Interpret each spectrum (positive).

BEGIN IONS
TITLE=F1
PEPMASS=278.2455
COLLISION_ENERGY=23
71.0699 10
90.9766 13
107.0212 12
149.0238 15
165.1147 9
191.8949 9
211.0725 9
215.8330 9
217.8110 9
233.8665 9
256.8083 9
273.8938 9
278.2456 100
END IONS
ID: Not annotated. Eluted at 21.8 min.

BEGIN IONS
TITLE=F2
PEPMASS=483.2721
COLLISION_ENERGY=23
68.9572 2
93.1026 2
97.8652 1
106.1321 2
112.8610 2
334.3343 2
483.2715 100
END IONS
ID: No annotation. Eluted at 22.0 min.

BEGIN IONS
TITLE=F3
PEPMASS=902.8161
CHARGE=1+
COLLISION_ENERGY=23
112.8878 3
153.0339 3
215.1380 3
547.7525 4
601.5182 7 C39H69O4+
602.5211 6
603.5341 100 C39H71O4+
604.5370 9
605.5468 8
799.1889 3
902.8093 3 precursor
END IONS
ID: [M+NH4]+ of TG 54:3, C57H104O6 (rule-based lipid annotation). Eluted at 21.6 min.

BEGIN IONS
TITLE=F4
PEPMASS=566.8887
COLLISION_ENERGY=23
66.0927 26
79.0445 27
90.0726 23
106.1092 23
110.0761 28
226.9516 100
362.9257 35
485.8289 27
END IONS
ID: No confident match or formula. Eluted at 21.9 min.

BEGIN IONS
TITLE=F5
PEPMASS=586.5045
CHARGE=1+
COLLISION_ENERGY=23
89.0598 91
94.8725 32
133.0858 100
202.1870 39
202.8675 32
280.2075 29
345.8001 33
369.2999 46 C22H41O4+
397.3302 90 C24H45O4+
425.3619 83 C26H49O4+
569.4260 43
END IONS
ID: Ion formula probably C34H68NO6+. Eluted at 22.0 min.

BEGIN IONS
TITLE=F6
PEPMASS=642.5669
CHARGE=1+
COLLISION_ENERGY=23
102.1277 78
108.0326 27
191.1069 51 C12H15O2+
191.8834 27
240.7841 28
397.3315 41 C24H45O4+
425.3622 46 C26H49O4+
453.3924 100 C28H53O4+
475.2408 34
481.4229 68
END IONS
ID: Composition C38H76NO6+; not identified further. Class: Glycerolipids. Confidence 1.00. Eluted at 21.8 min.

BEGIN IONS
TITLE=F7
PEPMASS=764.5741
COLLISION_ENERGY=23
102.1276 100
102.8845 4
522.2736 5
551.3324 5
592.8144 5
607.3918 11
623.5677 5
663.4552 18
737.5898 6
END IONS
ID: Not annotated. Eluted at 21.5 min.

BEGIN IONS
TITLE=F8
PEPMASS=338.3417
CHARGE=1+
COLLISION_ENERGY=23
97.1011 2 C7H13+
109.1011 2 C8H13+
142.1229 2 C8H16NO+
149.1324 2 C11H17+
156.0975 1
156.1385 2 C9H18NO+
187.1292 1
212.2704 2
218.7772 1
252.8808 1
288.7591 1
303.3050 7 C22H39+ (loss of H2O + NH3)
321.3156 12 C22H41O+ (loss of NH3)
338.3418 100 precursor
END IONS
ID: Ion C22H44NO+, likely [M+H]+ of C22H43NO; structure open. Confidence 0.78. Eluted at 21.8 min.

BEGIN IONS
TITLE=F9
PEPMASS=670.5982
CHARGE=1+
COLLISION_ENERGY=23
100.8679 13
102.1277 100
138.1281 13
202.0890 29
224.8883 13
251.7751 15
285.3199 14
397.3340 19
401.6870 18
407.9493 14
425.3625 17 C26H49O4+
453.3945 37 C28H53O4+
481.4251 64 C30H57O4+
509.4568 46 C32H61O4+
END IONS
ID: Composition C40H80NO6+; not identified further. Class: Glycerolipids. Confidence 0.99. Eluted at 21.6 min.

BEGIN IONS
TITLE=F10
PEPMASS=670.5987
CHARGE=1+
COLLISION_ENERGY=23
102.1277 100
357.0332 35
481.4244 45 C30H57O4+
509.4587 35
535.7199 38
568.2477 33
END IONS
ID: Composition C40H80NO6+; not identified further. Class: Glycerolipids. Confidence 0.99. Eluted at 22.0 min.

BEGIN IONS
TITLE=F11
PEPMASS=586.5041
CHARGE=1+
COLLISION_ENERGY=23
66.9803 9
70.9274 9
89.0598 32
110.8541 9
133.0859 36
177.1125 13
326.2839 10
369.3011 15
397.3312 100 C24H45O4+
415.2552 10
425.3623 72 C26H49O4+
450.9985 10
569.4263 28
END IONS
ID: Ion formula probably C34H68NO6+. Eluted at 21.8 min.

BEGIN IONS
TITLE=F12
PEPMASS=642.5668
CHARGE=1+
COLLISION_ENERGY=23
102.1278 93
135.0808 24 C9H11O+
142.0432 22
184.7892 23
191.1075 33 C12H15O2+
219.2108 23 C16H27+
325.1822 34
397.3320 40 C24H45O4+
425.3611 38
450.5490 22
453.3932 88 C28H53O4+
481.4256 100 C30H57O4+
554.0840 24
614.7727 22
END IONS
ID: Composition C38H76NO6+; not identified further. Class: Glycerolipids. Confidence 1.00. Eluted at 21.5 min.

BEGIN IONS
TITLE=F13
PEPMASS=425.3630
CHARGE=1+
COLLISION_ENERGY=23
57.0699 4 C4H9+
81.0700 11 C6H9+
82.0757 4
99.0804 4 C6H11O+
155.1431 5 C10H19O+
288.9233 7
420.9615 5
425.3622 100 precursor
END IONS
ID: Composition C26H49O4+; not identified further. May be an in-source fragment. Confidence 0.97. Eluted at 22.0 min.

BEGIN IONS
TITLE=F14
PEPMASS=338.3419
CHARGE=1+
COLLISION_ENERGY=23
59.0240 4
166.0761 4
303.3036 6 C22H39+ (loss of H2O + NH3)
321.3152 16 C22H41O+ (loss of NH3)
338.3416 100 precursor
END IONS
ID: Composition C22H44NO+; not identified further. Confidence 1.00. Eluted at 22.0 min.

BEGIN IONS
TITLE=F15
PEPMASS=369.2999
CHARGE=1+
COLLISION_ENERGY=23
57.0699 11 C4H9+
67.0543 1
71.0854 1
81.0699 6 C6H9+
99.0803 3 C6H11O+
109.1013 4 C8H13+
127.1116 24 C8H15O+
145.1221 1 C8H17O2+
155.1432 1 C10H19O+
225.1847 1 C14H25O2+
327.0774 1
369.2997 100 precursor
END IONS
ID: Composition C22H41O4+; not identified further. Class: Fatty Acyls. May be an in-source fragment. Confidence 1.00. Eluted at 21.6 min.

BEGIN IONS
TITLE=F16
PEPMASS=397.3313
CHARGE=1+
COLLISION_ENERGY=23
57.0699 9 C4H9+
67.0542 1 C5H7+
71.0855 3 C5H11+
81.0699 10 C6H9+
85.1010 1 C6H13+
95.0854 3 C7H11+
99.0804 2 C6H11O+
109.1011 2 C8H13+
127.1117 12 C8H15O+
134.1177 1
137.1327 1 C10H17+
155.1430 11 C10H19O+
225.1849 1 C14H25O2+
397.3311 100 precursor
END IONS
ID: Composition C24H45O4+; not identified further. Class: Fatty Acyls. May be an in-source fragment. Confidence 0.99. Eluted at 21.5 min.

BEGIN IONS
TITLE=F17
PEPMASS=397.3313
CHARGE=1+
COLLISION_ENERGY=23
57.0699 8 C4H9+
71.0855 2 C5H11+
81.0698 9 C6H9+
85.1007 1 C6H13+
89.0422 1
95.0855 4 C7H11+
99.0802 2 C6H11O+
109.1008 1 C8H13+
127.1116 12 C8H15O+
134.1176 1
137.1326 1 C10H17+
155.1430 11 C10H19O+
393.6651 1
397.3311 100 precursor
END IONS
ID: Composition C24H45O4+; not identified further. Class: Fatty Acyls. May be an in-source fragment. Confidence 0.99. Eluted at 21.8 min.

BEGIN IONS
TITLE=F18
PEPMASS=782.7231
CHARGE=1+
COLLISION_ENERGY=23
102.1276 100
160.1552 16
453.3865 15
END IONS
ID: Composition C48H96NO6+; not identified further. Class: Glycerolipids. Confidence 0.94. Eluted at 21.8 min.

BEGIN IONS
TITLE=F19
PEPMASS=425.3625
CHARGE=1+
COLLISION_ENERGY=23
57.0699 4 C4H9+
71.0854 3 C5H11+
81.0698 7 C6H9+
85.1010 2 C6H13+
90.9767 2
95.0855 4 C7H11+
99.0803 2 C6H11O+
109.1010 2 C8H13+
127.1115 4 C8H15O+
137.1325 1 C10H17+
155.1429 8 C10H19O+
181.9444 2
183.1740 2 C12H23O+
425.3624 100 precursor
END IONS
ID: Composition C26H49O4+; not identified further. May be an in-source fragment. Confidence 1.00. Eluted at 21.8 min.

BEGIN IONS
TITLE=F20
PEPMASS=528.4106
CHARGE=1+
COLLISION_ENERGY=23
55.9789 23
58.9456 22
89.0598 75 C4H9O2+
133.0858 100 C6H13O3+
177.1124 48 C8H17O4+
227.7653 23
244.0926 21
266.1743 50 C15H24NO3+
273.2436 44
334.6528 20
380.2305 23
423.3246 21
511.3832 81 C26H55O9+ (loss of NH3)
END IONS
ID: Composition C26H58NO9+; not identified further. Class: Organooxygen compounds. Confidence 0.98. Eluted at 21.8 min.

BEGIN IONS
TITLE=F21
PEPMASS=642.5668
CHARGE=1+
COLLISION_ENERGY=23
77.0577 15
102.1276 73
135.0802 19 C9H11O+
157.0362 14 C6H7NO4+•
172.9670 13
191.1068 41 C12H15O2+
241.2990 15
350.6634 13
397.3291 29
425.3625 43 C26H49O4+
453.3930 100 C28H53O4+
481.4256 68 C30H57O4+
511.6084 15
END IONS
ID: Composition C38H76NO6+; not identified further. Class: Glycerolipids. Confidence 1.00. Eluted at 21.7 min.

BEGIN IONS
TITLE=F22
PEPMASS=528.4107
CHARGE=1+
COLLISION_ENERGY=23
85.1012 25 C6H13+
89.0598 100 C4H9O2+
133.0860 95 C6H13O3+
230.0347 23
266.1755 61 C15H24NO3+
276.3014 23
371.2271 43 C16H35O9+
511.3828 62 C26H55O9+ (loss of NH3)
END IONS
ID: Composition C26H58NO9+; not identified further. Class: Organooxygen compounds. Confidence 0.98. Eluted at 21.6 min.

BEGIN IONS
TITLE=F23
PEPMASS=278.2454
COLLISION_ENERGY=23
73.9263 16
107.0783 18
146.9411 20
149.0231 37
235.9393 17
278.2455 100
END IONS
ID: Unassigned. Eluted at 21.6 min.

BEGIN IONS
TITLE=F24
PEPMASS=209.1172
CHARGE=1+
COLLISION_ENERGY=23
135.0804 75 C9H11O+ (loss of C3H6O2)
149.0232 2
209.1172 100 precursor
END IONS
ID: Composition C12H17O3+; not identified further. Confidence 0.96. Eluted at 21.9 min.

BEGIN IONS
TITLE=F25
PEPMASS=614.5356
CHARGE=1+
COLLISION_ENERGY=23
89.0598 16
133.0858 25
150.8566 13
357.0674 20
358.0675 18
397.3314 30 C24H45O4+
415.2531 26
425.3613 100 C26H49O4+
453.3945 55 C28H53O4+
507.3398 12
END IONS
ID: Ion C36H72NO6+, likely [M+NH4]+ of C36H68O6; structure open. Class: Glycerolipids. Confidence 0.96. Eluted at 21.7 min.

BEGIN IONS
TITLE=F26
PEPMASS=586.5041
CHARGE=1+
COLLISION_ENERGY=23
71.0856 15 C5H11+
89.0596 41
133.0861 32
177.1122 24
287.2574 9 C17H35O3+
288.2564 10
369.2996 22 C22H41O4+
378.1208 10
397.3309 93 C24H45O4+
425.3627 100 C26H49O4+
429.4498 10
567.9816 10
569.4233 16
577.3087 11
END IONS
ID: Ion formula probably C34H68NO6+. Eluted at 21.6 min.

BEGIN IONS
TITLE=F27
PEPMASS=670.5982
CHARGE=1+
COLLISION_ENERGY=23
102.1276 100
173.7865 13
175.0378 14
202.0657 25
266.0146 15
391.8339 13
430.3187 14
453.3955 18
481.4253 73 C30H57O4+
509.4572 50 C32H61O4+
543.6066 15
587.0858 15
661.3640 16
END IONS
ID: Composition C40H80NO6+; not identified further. Class: Glycerolipids. Confidence 0.99. Eluted at 21.8 min.

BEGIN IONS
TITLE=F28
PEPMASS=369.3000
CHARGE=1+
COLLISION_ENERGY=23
57.0699 14 C4H9+
59.0491 1
67.0542 1 C5H7+
71.0854 2 C5H11+
76.9124 1
81.0698 8 C6H9+
99.0804 4 C6H11O+
109.1010 4 C8H13+
127.1117 25 C8H15O+
143.9044 1
155.1434 1 C10H19O+
225.1847 1 C14H25O2+
310.2316 1
369.2997 100 precursor
END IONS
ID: Composition C22H41O4+; not identified further. Class: Fatty Acyls. May be an in-source fragment. Confidence 1.00. Eluted at 21.8 min.

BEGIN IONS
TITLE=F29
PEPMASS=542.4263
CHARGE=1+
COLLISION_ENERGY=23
67.0052 24
74.0795 27
85.1012 35 C6H13+
89.0598 100 C4H9O2+
130.1290 24
133.0859 91 C6H13O3+
177.1123 57 C8H17O4+
243.2324 31 C15H31O2+
525.4005 72 C27H57O9+ (loss of NH3)
END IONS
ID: Composition C27H60NO9+; not identified further. Class: Organooxygen compounds. Confidence 1.00. Eluted at 21.6 min.

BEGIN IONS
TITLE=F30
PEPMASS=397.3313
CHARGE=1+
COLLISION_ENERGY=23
57.0699 8 C4H9+
67.0541 1 C5H7+
71.0855 2 C5H11+
81.0698 9 C6H9+
85.1011 2 C6H13+
95.0854 3 C7H11+
99.0803 3 C6H11O+
109.1010 2 C8H13+
127.1117 12 C8H15O+
137.1328 1 C10H17+
155.1429 10 C10H19O+
225.1845 1 C14H25O2+
380.3535 1
397.3311 100 precursor
END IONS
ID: Composition C24H45O4+; not identified further. Class: Fatty Acyls. May be an in-source fragment. Confidence 0.99. Eluted at 21.7 min.

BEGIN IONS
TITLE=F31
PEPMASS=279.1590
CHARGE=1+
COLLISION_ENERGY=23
67.0989 9
77.8722 10
111.0143 12
149.0233 100 C8H5O3+
167.0340 17 C8H7O4+
173.0282 11
255.1471 11
END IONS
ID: Ion C16H23O4+, likely [M+H]+ of C16H22O4; structure open. Class: Benzene and substituted derivatives. Confidence 0.95. Eluted at 21.6 min.
Possible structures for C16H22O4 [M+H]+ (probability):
- Diisobutyl phthalate, CC(C)COC(=O)c1ccccc1C(=O)OCC(C)C, p=0.21
- Octyl hydrogen phthalate, CCCCCCCCOC(=O)c1ccccc1C(=O)O, p=0.05
- Dibutyl phthalate, CCCCOC(=O)c1ccccc1C(=O)OCCCC, p=0.04
- 2-Methyl butyl propyl phthalate, CCCOC(=O)c1ccccc1C(=O)OCC(C)CC, p=0.03
- other, p=0.67

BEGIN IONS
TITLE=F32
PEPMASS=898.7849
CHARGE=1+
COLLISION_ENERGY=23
173.9593 8
233.7416 6
557.6569 7
599.5025 73 C39H67O4+
600.5063 15
601.5175 100 C39H69O4+
602.5175 8
603.5333 16 C39H71O4+
607.3030 8
728.3948 6
881.7558 10
END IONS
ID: Lipid: TG 54:5 (C57H100O6, [M+NH4]+). Eluted at 21.6 min.

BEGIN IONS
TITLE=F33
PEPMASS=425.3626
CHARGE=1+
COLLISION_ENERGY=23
57.0699 4 C4H9+
71.0855 3 C5H11+
81.0698 7 C6H9+
85.1010 3 C6H13+
95.0854 2 C7H11+
99.0804 2 C6H11O+
127.1118 5 C8H15O+
137.1323 2 C10H17+
155.1429 9 C10H19O+
183.1746 5 C12H23O+
206.2343 1
278.7411 1
286.0615 1
425.3624 100 precursor
END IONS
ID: Composition C26H49O4+; not identified further. May be an in-source fragment. Confidence 1.00. Eluted at 21.6 min.

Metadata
Source: Homo sapiens
Mass spectrometer: Thermo Orbitrap Exploris 240
Preparation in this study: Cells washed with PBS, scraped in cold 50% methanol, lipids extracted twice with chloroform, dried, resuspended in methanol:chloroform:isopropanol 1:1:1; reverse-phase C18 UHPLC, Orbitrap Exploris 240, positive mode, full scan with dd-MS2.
Material: cultured fibroblast cells
Treatment: mock infection
Strain: HFF-hTERT fibroblasts
Time: 72 hours post infection
Run details: infection status: Uninfected
Study: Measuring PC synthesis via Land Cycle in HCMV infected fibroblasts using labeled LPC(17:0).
